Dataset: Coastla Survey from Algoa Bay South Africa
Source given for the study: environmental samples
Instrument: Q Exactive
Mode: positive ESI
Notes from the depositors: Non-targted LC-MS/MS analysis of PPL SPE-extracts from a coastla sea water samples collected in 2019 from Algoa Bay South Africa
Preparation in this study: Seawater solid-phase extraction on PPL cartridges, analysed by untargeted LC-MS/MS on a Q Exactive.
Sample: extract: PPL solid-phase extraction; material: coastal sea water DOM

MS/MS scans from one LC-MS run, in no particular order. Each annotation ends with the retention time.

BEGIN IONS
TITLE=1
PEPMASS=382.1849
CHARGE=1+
173.096 12 C12H13O+
187.111 11 C13H15O+
199.112 12 C14H15O+
213.127 13 C15H17O+
229.121 12
241.122 22 C16H17O2+
245.117 12 C15H17O3+
255.138 22 C17H19O2+
259.133 14 C16H19O3+
273.113 11 C16H17O4+
273.148 20 C17H21O3+
283.133 26 C18H19O3+ (CH9NO4 lost)
285.148 16 C18H21O3+ (CH7NO4 lost)
287.128 16 C17H19O4+ (C2H9NO3 lost)
301.107 15 C17H17O5+ (C2H11NO2 lost)
301.143 47 C18H21O4+ (CH7NO3 lost)
303.159 14 C18H23O4+ (CH5NO3 lost)
311.128 13 C19H19O4+ (H9NO3 lost)
319.117 19 C17H19O6+ (C2H9NO lost)
319.154 40 C18H23O5+ (CH5NO2 lost)
329.138 50 C19H21O5+ (2 H2O + NH3 lost)
329.175 13
347.112 26
347.149 100 C19H23O6+ (H2O + NH3 lost)
347.185 11
364.183 14
365.121 25
365.160 66 C19H25O7+ (NH3 lost)
END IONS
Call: Likely formula C19H24O7 ([M+NH4]+, ion C19H28NO7+). (p = 0.96). It comes off at 4.8 min.

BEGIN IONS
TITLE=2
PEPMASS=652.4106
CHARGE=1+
87.045 16 C4H7O2+
89.060 100 C4H9O2+
131.070 4 C6H11O3+
133.086 70
177.112 14 C8H17O4+
221.137 3
635.382 4
END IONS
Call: Tentative: HO-PEG14-OH (C28H58O15, [M+NH4]+), OCCOCCOCCOCCOCCOCCOCCOCCOCCOCCOCCOCCOCCOCCO, or a close isomer. It comes off at 4.7 min.

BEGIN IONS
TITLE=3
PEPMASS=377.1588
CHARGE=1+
135.081 32
154.087 33
161.096 32 C11H13O+
173.096 40 C12H13O+
175.075 34 C11H11O2+
187.112 39 C13H15O+
211.112 33 C15H15O+
213.091 34 C14H13O2+
213.127 31 C15H17O+
227.106 38 C15H15O2+
241.122 46 C16H17O2+
245.117 33 C15H17O3+
255.138 36 C17H19O2+
269.118 38 C17H17O3+
269.151 34
287.128 35 C17H19O4+ (C3H6O3 lost)
297.112 35 C18H17O4+ (C2H8O3 lost)
297.148 47 C19H21O3+ (CH4O4 lost)
301.143 32 C18H21O4+ (C2H4O3 lost)
315.123 60 C18H19O5+ (C2H6O2 lost)
315.159 42 C19H23O4+ (CH2O3 lost)
333.132 49
333.168 35
343.114 42
343.156 60
361.129 100 C19H21O7+ (CH4 lost)
361.171 78
362.122 32
END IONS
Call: Composition C20H25O7+; not identified further. (p = 0.96). It comes off at 4.1 min.

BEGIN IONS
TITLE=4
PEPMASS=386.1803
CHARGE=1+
161.096 14 C11H13O+
186.113 19 C9H16NO3+
189.090 15
199.112 19 C14H15O+
201.091 14 C13H13O2+
215.107 13
217.086 14
217.121 20
227.107 18 C15H15O2+
241.123 14 C16H17O2+
243.137 15
245.116 19
259.133 20 C16H19O3+
263.127 15
269.117 16 C17H17O3+
287.128 40 C17H19O4+ (CH9NO4 lost)
291.123 18 C16H19O5+ (C2H9NO3 lost)
305.102 22 C16H17O6+ (C2H11NO2 lost)
305.138 48 C17H21O5+ (CH7NO3 lost)
315.122 31 C18H19O5+ (H9NO3 lost)
323.112 23
323.149 27 C17H23O6+ (CH5NO2 lost)
333.133 72 C18H21O6+ (2 H2O + NH3 lost)
351.106 43
351.144 100 C18H23O7+ (H2O + NH3 lost)
368.155 16
369.111 30
369.158 40
END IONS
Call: Likely formula C18H24O8 ([M+NH4]+, ion C18H28NO8+). (p = 0.95). It comes off at 3.8 min.

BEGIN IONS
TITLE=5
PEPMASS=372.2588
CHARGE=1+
87.045 6 C4H7O2+
89.060 95 C4H9O2+
103.040 11 C4H7O3+
105.070 5 C8H9+
109.065 6 C7H9O+
133.086 100
177.112 25 C8H17O4+
203.107 8 C13H15O2+
227.107 6
231.102 7
239.148 7
245.117 6
249.112 7
263.128 7
273.111 13
277.108 6
283.175 7 C12H27O7+ (C4H11NO lost)
291.122 13
309.132 11
319.118 19
319.154 7
326.140 10
327.201 71 C14H31O8+ (C2H7N lost)
328.158 9
337.128 30
337.164 6
354.136 11
355.137 17
END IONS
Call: Likely formula C16H34O8 ([M+NH4]+, ion C16H38NO8+). Class: Organooxygen compounds. (p = 0.91). It comes off at 3.3 min.
Chance of each structure for C16H34O8 [M+NH4]+: CCOCCOCCOCCOCCOCCOCCOCCO, p=0.20 | something else, p=0.80

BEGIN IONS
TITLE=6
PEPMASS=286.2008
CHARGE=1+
133.101 5
147.117 9 C11H15+
159.117 8 C12H15+
175.112 19 C12H15O+
177.127 3
187.148 5 C14H19+ (CH9NO4 lost)
193.122 99 C12H17O2+ (C3H11NO2 lost)
205.158 4
221.153 3
233.153 10 C15H21O2+ (2 H2O + NH3 lost)
251.164 100 C15H23O3+ (H2O + NH3 lost)
269.175 25 C15H25O4+ (NH3 lost)
END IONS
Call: Composition C15H28NO4+; not identified further. (p = 1.00). It comes off at 4.7 min.

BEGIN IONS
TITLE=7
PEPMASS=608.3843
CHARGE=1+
87.045 13 C4H7O2+
89.060 100 C4H9O2+
131.070 5
133.086 71
175.097 3
177.112 16 C8H17O4+
591.357 4
END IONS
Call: Tentative: HO-PEG13-OH (C26H54O14, [M+NH4]+), OCCOCCOCCOCCOCCOCCOCCOCCOCCOCCOCCOCCOCCO, or a close isomer. It comes off at 4.6 min.

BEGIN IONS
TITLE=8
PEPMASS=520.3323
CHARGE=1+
87.045 8 C4H7O2+
89.060 100 C4H9O2+ (*CCOCCO)
131.070 3 C6H11O3+
133.086 69
177.112 17 C8H17O4+ (*CCOCCOCCOCCO)
503.306 8 C22H47O12+ (NH3 lost)
END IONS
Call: Putatively undecaethylene glycol (C22H46O12, [M+NH4]+): OCCOCCOCCOCCOCCOCCOCCOCCOCCOCCOCCO. (Organic oxygen compounds > Organooxygen compounds). It comes off at 4.3 min.

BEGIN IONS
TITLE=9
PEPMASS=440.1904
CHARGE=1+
109.065 16 C7H9O+
173.096 18 C12H13O+
227.107 17 C15H15O2+
241.123 16 C16H17O2+
271.133 19 C17H19O3+
281.117 17
285.148 18 C18H21O3+
297.148 18 C19H21O3+
299.128 22 C18H19O4+
313.143 26
317.139 18 C18H21O5+
331.154 25 C19H23O5+
341.138 37 C20H21O5+ (CH9NO4 lost)
345.133 20 C19H21O6+ (C2H9NO3 lost)
359.111 21
359.149 51 C20H23O6+ (CH7NO3 lost)
369.131 23
369.172 18
377.116 24
377.161 40
387.143 65
387.182 31
405.113 22
405.154 100 C21H25O8+ (H2O + NH3 lost)
405.193 20
423.121 17
423.169 52
440.194 44 C21H30NO9+ precursor
END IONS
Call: Likely formula C21H26O9 ([M+NH4]+, ion C21H30NO9+). (p = 0.95). It comes off at 4.6 min.

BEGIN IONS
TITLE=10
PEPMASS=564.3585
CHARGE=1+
87.045 10 C4H7O2+
89.060 100 C4H9O2+ (*CCOCCO)
131.070 4 C6H11O3+
133.086 65
177.112 15 C8H17O4+ (*CCOCCOCCOCCO)
547.334 6 C24H51O13+ (NH3 lost)
END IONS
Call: Neutral formula C24H50O13 ([M+NH4]+); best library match dodecaethylene glycol, SMILES OCCOCCOCCOCCOCCOCCOCCOCCOCCOCCOCCOCCO. Regioisomers cannot be ruled out by MS2. Class: Organooxygen compounds. It comes off at 4.4 min.

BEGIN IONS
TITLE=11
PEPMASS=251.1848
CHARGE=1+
81.071 4 C6H9+
93.070 4
99.081 5 C6H11O+
105.070 5 C8H9+
107.085 4 C8H11+
117.091 100 C6H13O2+
119.086 5 C9H11+
121.101 4 C9H13+
131.086 4 C10H11+
133.101 5
135.081 5
145.101 10
147.117 5 C11H15+
149.096 5 C10H13O+
159.117 7
163.112 6 C11H15O+ (CH12O4 lost)
173.096 7
175.111 6
175.133 12 C9H19O3+ (C3H8O2 lost)
177.091 4
177.128 5
187.112 10
191.106 8
205.122 8
215.107 5
215.143 6
233.115 10
233.151 11
END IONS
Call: Likely formula C12H26O5 ([M+H]+, ion C12H27O5+). Class: Organooxygen compounds. (p = 0.98). It comes off at 4.6 min.

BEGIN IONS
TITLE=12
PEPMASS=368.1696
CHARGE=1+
86.097 9
171.117 9 C13H15+
173.096 11 C12H13O+
203.107 9 C13H15O2+
226.156 12
227.107 11 C15H15O2+
229.123 9 C15H17O2+
241.122 15 C16H17O2+
245.117 12 C15H17O3+
254.149 12
259.133 16 C16H19O3+
269.117 18 C17H17O3+ (CH9NO4 lost)
273.112 14 C16H17O4+ (C2H9NO3 lost)
287.128 31 C17H19O4+ (CH7NO3 lost)
291.121 11
297.112 10 C18H17O4+ (H9NO3 lost)
305.102 10 C16H17O6+ (C2H9NO lost)
305.139 22 C17H21O5+ (CH5NO2 lost)
315.123 33 C18H19O5+ (2 H2O + NH3 lost)
322.131 10
332.151 14
333.097 9
333.133 68 C18H21O6+ (H2O + NH3 lost)
350.123 10
350.166 24
351.106 15
351.144 50 C18H23O7+ (NH3 lost)
368.172 100 C18H26NO7+ precursor
END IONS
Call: Likely formula C18H22O7 ([M+NH4]+, ion C18H26NO7+). (p = 0.97). It comes off at 3.9 min.

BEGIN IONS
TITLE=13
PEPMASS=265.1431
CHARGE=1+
95.051 9
97.066 4
101.061 5
109.065 4 C7H9O+
121.065 4 C8H9O+
123.044 6 C7H7O2+
123.081 17 C8H11O+
125.060 6 C7H9O2+
137.060 16 C8H9O2+
145.065 4
159.080 11 C11H11O+
159.117 6 C12H15+
161.096 6 C11H13O+
163.075 15 C10H11O2+
173.096 4
177.091 3
183.117 4
187.075 7 C12H11O2+ (C3H10O2 lost)
187.112 10 C13H15O+ (C2H6O3 lost)
189.091 7 C12H13O2+ (C3H8O2 lost)
201.127 12 C14H17O+ (CH2O2 + H2O lost)
205.085 7 C12H13O3+ (C3H8O lost)
205.122 5 C13H17O2+ (C2H4O2 lost)
211.112 7 C15H15O+ (3 H2O lost)
219.138 6 C14H19O2+ (CH2O2 lost)
229.122 20 C15H17O2+ (2 H2O lost)
247.133 100 C15H19O3+ (H2O lost)
265.143 41 C15H21O4+ precursor
END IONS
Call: Composition C15H21O4+; not identified further. (p = 1.00). It comes off at 4.7 min.

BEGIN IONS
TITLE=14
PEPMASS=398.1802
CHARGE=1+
177.091 15 C11H13O2+
187.112 20 C13H15O+
201.091 15 C13H13O2+
215.107 18 C14H15O2+
229.121 24
243.137 15
253.122 15 C17H17O2+
257.117 30 C16H17O3+
271.133 23 C17H19O3+
275.128 23 C16H19O4+
285.113 19 C17H17O4+
289.108 15 C16H17O5+
289.143 18 C17H21O4+
299.128 42 C18H19O4+ (CH9NO4 lost)
303.123 21 C17H19O5+ (C2H9NO3 lost)
317.101 23
317.138 57 C18H21O5+ (CH7NO3 lost)
321.133 15 C17H21O6+ (C2H7NO2 lost)
327.123 21 C19H19O5+ (H9NO3 lost)
327.159 17
335.112 28
335.149 37 C18H23O6+ (CH5NO2 lost)
345.133 76 C19H21O6+ (2 H2O + NH3 lost)
345.171 32
363.106 29
363.144 100 C19H23O7+ (H2O + NH3 lost)
381.109 38
381.160 51
END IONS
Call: Likely formula C19H24O8 ([M+NH4]+, ion C19H28NO8+). (p = 0.96). It comes off at 3.9 min.

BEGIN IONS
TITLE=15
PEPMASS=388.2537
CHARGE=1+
87.045 4
89.060 100 C4H9O2+ (*CCOCCO)
133.086 67
177.112 16 C8H17O4+ (*CCOCCOCCOCCO)
371.227 22 C16H35O9+ (NH3 lost)
END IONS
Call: C16H34O9, seen as [M+NH4]+; assigned to Octaethylene glycol, OCCOCCOCCOCCOCCOCCOCCOCCO. Class: Organooxygen compounds. (p = 0.91). It comes off at 3.7 min.
Chance of each structure for C16H34O9 [M+NH4]+: Octaethylene glycol, OCCOCCOCCOCCOCCOCCOCCOCCO, p=0.91 | something else, p=0.09

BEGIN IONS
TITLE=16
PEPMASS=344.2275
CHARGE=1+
89.060 100 C4H9O2+ (*CCOCCO)
133.086 72
177.112 16 C8H17O4+ (*CCOCCOCCOCCO)
239.149 3
283.175 4
327.201 31 C14H31O8+ (NH3 lost)
END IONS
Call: C14H30O8, seen as [M+NH4]+; assigned to heptaethylene glycol, OCCOCCOCCOCCOCCOCCOCCO. Class: Organooxygen compounds. (p = 0.96). It comes off at 3.3 min.
Chance of each structure for C14H30O8 [M+NH4]+: heptaethylene glycol, OCCOCCOCCOCCOCCOCCOCCO, p=0.96 | something else, p=0.04

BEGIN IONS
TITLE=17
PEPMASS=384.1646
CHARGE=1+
173.097 14 C12H13O+
187.112 15 C13H15O+
189.092 13 C12H13O2+
201.091 15 C13H13O2+
215.106 19 C14H15O2+
217.123 14 C14H17O2+
227.107 14 C15H15O2+
229.122 15 C15H17O2+
241.121 17
243.101 23 C15H15O3+
245.117 17 C15H17O3+
257.118 21 C16H17O3+
261.113 13 C15H17O4+
275.128 16 C16H19O4+
285.113 27 C17H17O4+ (CH9NO4 lost)
285.148 17
289.107 14 C16H17O5+ (C2H9NO3 lost)
303.123 47 C17H19O5+ (CH7NO3 lost)
313.108 16 C18H17O5+ (H9NO3 lost)
313.143 13
321.134 38 C17H21O6+ (CH5NO2 lost)
331.118 64 C18H19O6+ (2 H2O + NH3 lost)
331.155 27
348.147 13
349.129 100 C18H21O7+ (H2O + NH3 lost)
349.165 21
366.155 14 C18H24NO7+ (H2O lost)
367.140 69 C18H23O8+ (NH3 lost)
END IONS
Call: Composition C18H26NO8+; not identified further. (p = 1.00). It comes off at 3.6 min.

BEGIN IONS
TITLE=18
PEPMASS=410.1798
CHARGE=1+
163.075 16 C10H11O2+
211.112 13 C15H15O+
215.107 17 C14H15O2+
223.113 14 C16H15O+
227.107 13 C15H15O2+
241.121 25
243.102 16 C15H15O3+
269.117 17 C17H17O3+
283.134 22 C18H19O3+
287.128 16 C17H19O4+
301.143 17 C18H21O4+
311.128 31 C19H19O4+ (CH9NO4 lost)
315.123 22 C18H19O5+ (C2H9NO3 lost)
329.102 14 C18H17O6+ (C2H11NO2 lost)
329.139 51 C19H21O5+ (CH7NO3 lost)
339.123 20 C20H19O5+ (H9NO3 lost)
347.112 17 C18H19O7+ (C2H9NO lost)
347.150 37 C19H23O6+ (CH5NO2 lost)
357.133 57 C20H21O6+ (2 H2O + NH3 lost)
357.170 14
374.162 16
375.106 16
375.144 100 C20H23O7+ (H2O + NH3 lost)
375.181 15
392.126 18
392.180 21
393.117 19
393.157 68
END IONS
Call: Likely formula C20H24O8 ([M+NH4]+, ion C20H28NO8+). (p = 0.97). It comes off at 4.1 min.

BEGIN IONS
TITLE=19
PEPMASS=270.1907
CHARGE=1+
89.060 73 C4H9O2+
95.050 4
103.076 100 C5H11O2+ (*CCOCCOC)
119.085 4 C9H11+
133.086 43
137.060 3
147.101 30 C7H15O3+ (*CCOCCOCCOC)
177.112 7 C8H17O4+ (C3H11NO2 lost)
181.061 4
225.125 8
234.114 3
252.101 15
252.130 4
253.164 66 C11H25O6+ (NH3 lost)
255.088 18
END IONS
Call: C11H24O6, seen as [M+NH4]+; assigned to 2,5,8,11,14-Pentaoxahexadecan-16-ol, COCCOCCOCCOCCOCCO. Class: Organooxygen compounds. (p = 0.94). It comes off at 3.4 min.
Chance of each structure for C11H24O6 [M+NH4]+: 2,5,8,11,14-Pentaoxahexadecan-16-ol, COCCOCCOCCOCCOCCO, p=0.94 | something else, p=0.06

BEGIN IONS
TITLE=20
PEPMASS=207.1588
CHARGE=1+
81.070 6 C6H9+
85.029 6 C4H5O2+
93.070 3
99.081 6 C6H11O+
105.070 6 C8H9+
107.086 5 C8H11+
115.076 3
117.091 20 C6H13O2+ (C4H10O2 lost)
119.086 7 C9H11+ (CH12O4 lost)
121.101 4 C9H13+ (CH10O4 lost)
123.080 4 C8H11O+ (C2H12O3 lost)
123.117 7 C9H15+ (CH8O4 lost)
131.107 100 C7H15O2+ (C3H8O2 lost)
133.101 6
147.080 5
147.117 8
149.096 10
161.096 7
161.132 6
165.091 3
189.090 5
189.127 6
192.093 4
END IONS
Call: Likely formula C10H22O4 ([M+H]+, ion C10H23O4+). Class: Organooxygen compounds. (p = 0.98). It comes off at 4.5 min.
